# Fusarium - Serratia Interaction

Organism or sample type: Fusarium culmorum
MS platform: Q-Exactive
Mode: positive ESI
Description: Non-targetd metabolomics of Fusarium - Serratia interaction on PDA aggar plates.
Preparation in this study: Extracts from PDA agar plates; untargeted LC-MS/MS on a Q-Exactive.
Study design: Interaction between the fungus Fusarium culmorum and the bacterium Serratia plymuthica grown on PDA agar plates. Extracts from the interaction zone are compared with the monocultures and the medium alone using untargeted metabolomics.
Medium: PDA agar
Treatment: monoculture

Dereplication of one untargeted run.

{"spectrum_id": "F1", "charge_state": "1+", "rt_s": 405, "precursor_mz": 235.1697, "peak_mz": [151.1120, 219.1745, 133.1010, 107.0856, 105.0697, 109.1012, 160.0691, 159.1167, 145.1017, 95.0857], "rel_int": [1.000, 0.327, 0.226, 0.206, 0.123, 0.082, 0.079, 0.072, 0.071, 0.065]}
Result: The ion is C15H23O2+. Confidence 0.99.
Assigned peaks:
  95.0857 C7H11+
  105.0697 C8H9+
  107.0856 C8H11+
  109.1012 C8H13+
  133.1010 C10H13+
  145.1017 C11H13+ loss of C4H10O2
  151.1120 C10H15O+ loss of C5H8O
  159.1167 C12H15+ loss of C3H8O2

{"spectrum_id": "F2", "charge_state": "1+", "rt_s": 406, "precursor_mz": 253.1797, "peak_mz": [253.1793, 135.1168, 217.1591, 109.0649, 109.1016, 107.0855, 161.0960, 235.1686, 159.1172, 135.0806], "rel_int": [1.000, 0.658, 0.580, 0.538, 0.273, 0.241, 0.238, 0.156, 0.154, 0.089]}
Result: C15H25O3+; most likely C15H24O3 as [M+H]+. No structure assigned. Confidence 0.95.
Assigned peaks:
  107.0855 C8H11+
  109.0649 C7H9O+
  109.1016 C8H13+
  135.0806 C9H11O+
  135.1168 C10H15+
  159.1172 C12H15+ loss of C3H10O3
  217.1591 C15H21O+ loss of 2 H2O
  235.1686 C15H23O2+ loss of H2O
  253.1793 precursor

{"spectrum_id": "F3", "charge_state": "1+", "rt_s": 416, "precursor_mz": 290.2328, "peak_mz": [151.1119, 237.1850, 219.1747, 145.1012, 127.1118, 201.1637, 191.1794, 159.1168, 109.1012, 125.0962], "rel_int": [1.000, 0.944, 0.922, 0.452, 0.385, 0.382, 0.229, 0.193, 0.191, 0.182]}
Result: C15H32NO4+; most likely C15H28O4 as [M+NH4]+. No structure assigned. Confidence 0.95.
Assigned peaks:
  109.1012 C8H13+
  125.0962 C8H13O+
  127.1118 C8H15O+
  145.1012 C11H13+
  151.1119 C10H15O+
  159.1168 C12H15+
  191.1794 C14H23+ loss of CH9NO4
  201.1637 C15H21+ loss of H11NO4
  219.1747 C15H23O+ loss of H9NO3
  237.1850 C15H25O2+ loss of 2 H2O + NH3

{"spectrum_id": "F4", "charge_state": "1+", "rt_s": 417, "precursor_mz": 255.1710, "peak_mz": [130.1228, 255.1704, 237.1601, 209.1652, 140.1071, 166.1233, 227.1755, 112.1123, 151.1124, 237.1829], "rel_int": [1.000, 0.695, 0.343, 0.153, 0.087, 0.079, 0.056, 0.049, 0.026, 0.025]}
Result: C13H23N2O3+; most likely C13H22N2O3 as [M+H]+. No structure assigned. Likely class: Carboxylic acids and derivatives. Confidence 0.77.
Assigned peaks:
  112.1123 C7H14N+
  130.1228 C7H16NO+
  140.1071 C8H14NO+
  166.1233 C10H16NO+ loss of C3H7NO2
  209.1652 C12H21N2O+ loss of CH2O2
  227.1755 C12H23N2O2+ loss of CO
  237.1601 C13H21N2O2+ loss of H2O
  255.1704 precursor

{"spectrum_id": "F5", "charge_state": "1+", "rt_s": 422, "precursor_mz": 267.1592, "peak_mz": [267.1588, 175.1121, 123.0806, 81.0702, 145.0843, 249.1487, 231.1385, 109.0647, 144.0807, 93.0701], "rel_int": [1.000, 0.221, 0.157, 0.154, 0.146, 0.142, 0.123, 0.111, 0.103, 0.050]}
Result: The ion is C15H23O4+. Confidence 1.00.
Assigned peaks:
  81.0702 C6H9+
  93.0701 C7H9+
  109.0647 C7H9O+
  123.0806 C8H11O+
  175.1121 C12H15O+ loss of C3H8O3
  231.1385 C15H19O2+ loss of 2 H2O
  249.1487 C15H21O3+ loss of H2O
  267.1588 precursor

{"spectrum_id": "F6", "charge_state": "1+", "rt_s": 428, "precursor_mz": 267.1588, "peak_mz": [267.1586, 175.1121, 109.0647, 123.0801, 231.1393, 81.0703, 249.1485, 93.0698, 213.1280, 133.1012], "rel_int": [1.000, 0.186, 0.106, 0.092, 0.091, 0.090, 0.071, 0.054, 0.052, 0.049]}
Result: The ion is C15H23O4+. Confidence 1.00.
Assigned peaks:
  81.0703 C6H9+
  93.0698 C7H9+
  109.0647 C7H9O+
  123.0801 C8H11O+
  133.1012 C10H13+
  175.1121 C12H15O+ loss of C3H8O3
  213.1280 C15H17O+ loss of 3 H2O
  231.1393 C15H19O2+ loss of 2 H2O
  249.1485 C15H21O3+ loss of H2O
  267.1586 precursor

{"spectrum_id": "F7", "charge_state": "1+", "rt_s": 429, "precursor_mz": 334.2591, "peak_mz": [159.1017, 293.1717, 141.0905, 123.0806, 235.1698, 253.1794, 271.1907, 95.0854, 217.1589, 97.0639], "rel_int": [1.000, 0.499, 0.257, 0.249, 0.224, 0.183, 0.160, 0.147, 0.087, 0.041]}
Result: The ion is C17H36NO5+. Confidence 0.96.
Assigned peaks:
  95.0854 C7H11+
  123.0806 C8H11O+
  141.0905 C8H13O2+
  159.1017 C8H15O3+
  217.1589 C15H21O+
  235.1698 C15H23O2+ loss of C2H13NO3
  253.1794 C15H25O3+ loss of C2H11NO2
  271.1907 C15H27O4+ loss of C2H9NO

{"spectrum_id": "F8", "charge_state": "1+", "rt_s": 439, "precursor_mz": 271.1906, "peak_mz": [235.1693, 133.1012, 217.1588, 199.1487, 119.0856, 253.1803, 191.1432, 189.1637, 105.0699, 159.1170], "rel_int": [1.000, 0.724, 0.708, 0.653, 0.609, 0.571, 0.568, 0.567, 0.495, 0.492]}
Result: The ion is C15H27O4+. Confidence 1.00.
Assigned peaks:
  105.0699 C8H9+
  119.0856 C9H11+
  133.1012 C10H13+
  159.1170 C12H15+
  189.1637 C14H21+ loss of CH6O4
  191.1432 C13H19O+ loss of C2H8O3
  199.1487 C15H19+ loss of H8O4
  217.1588 C15H21O+ loss of 3 H2O
  235.1693 C15H23O2+ loss of 2 H2O
  253.1803 C15H25O3+ loss of H2O

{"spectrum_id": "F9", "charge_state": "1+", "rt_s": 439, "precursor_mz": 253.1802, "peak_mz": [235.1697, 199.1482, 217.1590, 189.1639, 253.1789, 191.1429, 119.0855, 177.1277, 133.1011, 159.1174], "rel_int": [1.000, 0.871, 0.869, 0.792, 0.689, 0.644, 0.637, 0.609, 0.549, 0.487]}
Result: The ion is C15H25O3+. Confidence 1.00.
Assigned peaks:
  119.0855 C9H11+
  133.1011 C10H13+
  159.1174 C12H15+ loss of C3H10O3
  177.1277 C12H17O+ loss of C3H8O2
  189.1639 C14H21+ loss of CH2O2 + H2O
  191.1429 C13H19O+ loss of C2H6O2
  199.1482 C15H19+ loss of 3 H2O
  217.1590 C15H21O+ loss of 2 H2O
  235.1697 C15H23O2+ loss of H2O
  253.1789 precursor

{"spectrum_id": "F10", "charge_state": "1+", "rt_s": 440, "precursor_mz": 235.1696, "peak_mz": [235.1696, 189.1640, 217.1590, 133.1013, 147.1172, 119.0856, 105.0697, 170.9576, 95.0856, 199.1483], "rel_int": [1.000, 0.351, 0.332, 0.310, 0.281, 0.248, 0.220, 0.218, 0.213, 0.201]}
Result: The ion is C15H23O2+. Likely class: Prenol lipids. Confidence 1.00.
Assigned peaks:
  95.0856 C7H11+
  105.0697 C8H9+
  119.0856 C9H11+
  133.1013 C10H13+
  147.1172 C11H15+ loss of C4H8O2
  189.1640 C14H21+ loss of CH2O2
  199.1483 C15H19+ loss of 2 H2O
  217.1590 C15H21O+ loss of H2O
  235.1696 precursor

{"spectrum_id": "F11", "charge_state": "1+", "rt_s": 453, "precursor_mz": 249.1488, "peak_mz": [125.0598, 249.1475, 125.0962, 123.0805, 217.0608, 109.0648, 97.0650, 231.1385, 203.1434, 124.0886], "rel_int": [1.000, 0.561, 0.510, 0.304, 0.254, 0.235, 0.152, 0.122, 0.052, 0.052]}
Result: The ion is C15H21O3+. Likely class: Organooxygen compounds. Confidence 1.00.
Assigned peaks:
  97.0650 C6H9O+
  109.0648 C7H9O+
  123.0805 C8H11O+
  125.0598 C7H9O2+
  125.0962 C8H13O+
  203.1434 C14H19O+ loss of CH2O2
  231.1385 C15H19O2+ loss of H2O
  249.1475 precursor

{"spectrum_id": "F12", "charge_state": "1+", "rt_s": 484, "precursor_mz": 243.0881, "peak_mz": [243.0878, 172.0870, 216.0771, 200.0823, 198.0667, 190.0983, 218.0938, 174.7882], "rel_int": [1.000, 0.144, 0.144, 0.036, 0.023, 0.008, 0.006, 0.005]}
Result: [M+H]+, C12H10N4O2, Cc1cc2nc3[nH]c(=O)[nH]c(=O)c3nc2cc1C, lumichrome [level 2]. Compound class: Organoheterocyclic compounds / Pteridines and derivatives.
Assigned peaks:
  172.0870 C10H10N3+ loss of C2HNO2
  198.0667 C11H8N3O+ loss of CH3NO
  200.0823 C11H10N3O+ loss of HNCO
  216.0771 C11H10N3O2+ loss of HCN
  243.0878 precursor
